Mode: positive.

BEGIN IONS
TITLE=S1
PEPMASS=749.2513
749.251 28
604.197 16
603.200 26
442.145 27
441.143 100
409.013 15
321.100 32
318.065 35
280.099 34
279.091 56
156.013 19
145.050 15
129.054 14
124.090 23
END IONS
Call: No confident match or formula. It comes off at 72 s.

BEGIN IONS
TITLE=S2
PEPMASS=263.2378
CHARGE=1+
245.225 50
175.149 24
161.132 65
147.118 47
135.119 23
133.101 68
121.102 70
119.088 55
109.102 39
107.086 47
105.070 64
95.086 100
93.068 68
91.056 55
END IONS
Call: Ion formula C18H31O+; adduct and structure open. It comes off at 485 s.
Annotated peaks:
- 91.056 = C7H7+
- 93.068 = C7H9+
- 95.086 = C7H11+
- 105.070 = C8H9+
- 107.086 = C8H11+
- 109.102 = C8H13+
- 121.102 = C9H13+
- 133.101 = C10H13+
- 147.118 = C11H15+
- 161.132 = C12H17+
- 175.149 = C13H19+ (C5H12O lost)
- 245.225 = C18H29+ (H2O lost)

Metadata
Source: Homo sapiens
Instrument: maXis
Material: breast milk
Method: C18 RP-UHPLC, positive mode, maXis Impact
Extract: 80% methanol
Data set: Breast Milk metabolomics - Solvent Screen - take 2
